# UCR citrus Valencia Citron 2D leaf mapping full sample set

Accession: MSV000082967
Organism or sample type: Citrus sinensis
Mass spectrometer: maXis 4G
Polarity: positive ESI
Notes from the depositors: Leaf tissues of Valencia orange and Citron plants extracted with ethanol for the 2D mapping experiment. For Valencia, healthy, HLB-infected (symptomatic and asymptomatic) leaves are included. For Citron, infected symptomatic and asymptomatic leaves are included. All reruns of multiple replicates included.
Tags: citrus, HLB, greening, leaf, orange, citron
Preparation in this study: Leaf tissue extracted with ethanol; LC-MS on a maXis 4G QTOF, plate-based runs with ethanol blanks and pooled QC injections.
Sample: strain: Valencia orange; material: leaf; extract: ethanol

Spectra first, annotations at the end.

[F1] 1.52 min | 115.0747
> 25 %	97.065 [C6H9O+], 115.075 [C6H11O2+ precursor]
≤ 25 %	90.947, 91.950, 98.066, 108.958, 109.021
[F2] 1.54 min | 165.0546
> 25 %	119.049 [C8H7O+], 147.044 [C9H7O2+]
≤ 25 %	102.966, 118.939, 139.977, 148.050, 153.973, 156.952, 165.056
[F3] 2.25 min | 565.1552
> 25 %	283.060 [C16H11O5+], 313.068 [C17H13O6+], 337.070 [C19H13O6+], 367.081 [C20H15O7+], 397.091 [C21H17O8+], 415.104, 433.112 [C21H21O10+], 434.119
≤ 25 %	145.031, 165.017 [C8H5O4+], 172.049, 201.032, 271.058 [C15H11O5+], 283.101 [C10H19O9+], 284.068, 295.065 [C10H15O10+], 297.076 [C17H13O5+], 300.993, 309.076 [C18H13O5+], 314.017, 314.076, 323.089 [C19H15O5+], 325.104 [C19H17O5+], 333.076, 338.073, 345.081 [C14H17O10+], 351.083 [C20H15O6+], 361.069, 362.087, 379.081, 380.089, 398.092, 415.154, 416.105, 464.058, 565.153 [C26H29O14+ precursor]
[F4] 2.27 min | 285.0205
> 25 %	156.011 [C6H6NO2S+], 285.020 [C10H10ClN4O2S+ precursor]
≤ 25 %	92.048 [C6H6N+], 108.042, 110.058, 130.013, 157.012, 158.003, 196.994, 220.971, 227.021
[F5] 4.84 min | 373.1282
> 25 %	373.127 [C20H21O7+ precursor]
≤ 25 %	136.074, 143.097, 147.041, 165.048, 185.132 [C14H17+], 252.031, 270.745, 273.086, 295.059 [C17H11O5+], 299.053 [C16H11O6+], 303.969, 310.085, 311.086, 312.096, 313.078, 315.086 [C17H15O6+], 317.985, 322.984, 327.052, 327.085 [C18H15O6+], 328.911, 329.103 [C18H17O6+], 329.133, 330.951, 334.972, 336.928, 339.063, 340.094, 341.098, 342.085, 343.083 [C18H15O7+], 344.081, 355.009, 357.092, 358.107
[F6] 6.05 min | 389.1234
> 25 %	389.123 [C20H21O8+ precursor]
≤ 25 %	172.943, 215.024, 227.060, 252.267, 263.926, 277.068 [C14H13O6+], 286.946, 287.105, 288.922, 290.985, 291.930, 296.042, 304.995, 309.291, 313.073, 314.032, 320.032, 321.948, 331.089, 331.880, 341.066 [C18H13O7+], 342.074, 343.050, 347.117, 347.427, 348.073, 355.082 [C19H15O7+], 356.095, 359.078 [C18H15O8+], 359.969, 360.080, 373.094, 374.094, 374.127, 377.889
[F7] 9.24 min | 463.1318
> 25 %	223.064, 225.044, 299.063, 300.064
≤ 25 %	149.041, 167.055, 190.999 [C4H6F3O3S+], 207.033, 208.033, 209.023, 210.014, 223.028, 224.069, 224.958 [C5F3N2O3S+], 226.043, 227.037, 228.042, 265.023, 266.998, 268.004, 276.118, 281.057, 283.033, 285.009, 297.082, 298.079, 298.121, 301.065, 323.917, 355.072, 357.061, 359.030 [C17H9F2N2O3S+], 371.101, 372.110, 373.091, 392.018

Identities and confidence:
F1 (115.0747): Likely formula C6H10O2 ([M+H]+, ion C6H11O2+).
Chance of each structure for C6H10O2 [M+H]+: Hexane-2,5-dione, CC(=O)CCC(C)=O, p=18% | 5-Hexanolide, CC1CCCC(=O)O1, p=4% | Gamma-Caprolactone, CCC1CCC(=O)O1, p=3% | none of these, p=75%
F2 (165.0546): Composition C9H9O3+; not identified further. (p = 1.00)
F3 (565.1552): Likely formula C26H28O14 ([M+H]+, ion C26H29O14+). (p = 0.92).
Chance of each structure for C26H28O14 [M+H]+: O=c1cc(-c2ccc(O)cc2)oc2c(C3OC(CO)C(O)C(O)C3OC3OCC(O)C(O)C3O)c(O)cc(O)c12, p=33% | Isovitexin 2''-O-arabinoside, O=c1cc(-c2ccc(O)cc2)oc2cc(O)c(C3OC(CO)C(O)C(O)C3OC3OCC(O)C(O)C3O)c(O)c12, p=13% | none of these, p=54%
F4 (285.0205): C10H9ClN4O2S, seen as [M+H]+. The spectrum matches Sulfachloropyridazine, Nc1ccc(S(=O)(=O)Nc2ccc(Cl)nn2)cc1 (MSI level 2). Could also be Sulfaclozine (Nc1ccc(S(=O)(=O)Nc2cncc(Cl)n2)cc1).
F5 (373.1282): Likely formula C20H20O7 ([M+H]+, ion C20H21O7+).
Chance of each structure for C20H20O7 [M+H]+: Sinensetin, COc1ccc(-c2cc(=O)c3c(OC)c(OC)c(OC)cc3o2)cc1OC, p=24% | 4-(3,4-dimethoxyphenyl)-5,6,7-trimethoxychromen-2-one, COc1ccc(-c2cc(=O)oc3cc(OC)c(OC)c(OC)c23)cc1OC, p=9% | 2-(2,3-dimethoxyphenyl)-3,7,8-trimethoxychromen-4-one, COc1cccc(-c2oc3c(OC)c(OC)ccc3c(=O)c2OC)c1OC, p=7% | 3,7,8,3',4'-pentamethoxyflavone, COc1ccc(-c2oc3c(OC)c(OC)ccc3c(=O)c2OC)cc1OC, p=3% | none of these, p=57%
F6 (389.1234): Likely formula C20H20O8 ([M+H]+, ion C20H21O8+). (p = 0.98).
Chance of each structure for C20H20O8 [M+H]+: 5-Demethylnobiletin, COc1ccc(-c2cc(=O)c3c(O)c(OC)c(OC)c(OC)c3o2)cc1OC, p=7% | UNII-8YB4C23QVN, COc1ccc(-c2cc(=O)c3c(OC)c(OC)c(O)c(OC)c3o2)cc1OC, p=4% | none of these, p=89%
F7 (463.1318): Composition C23H22F3N2O3S+; not identified further. (p = 0.92)
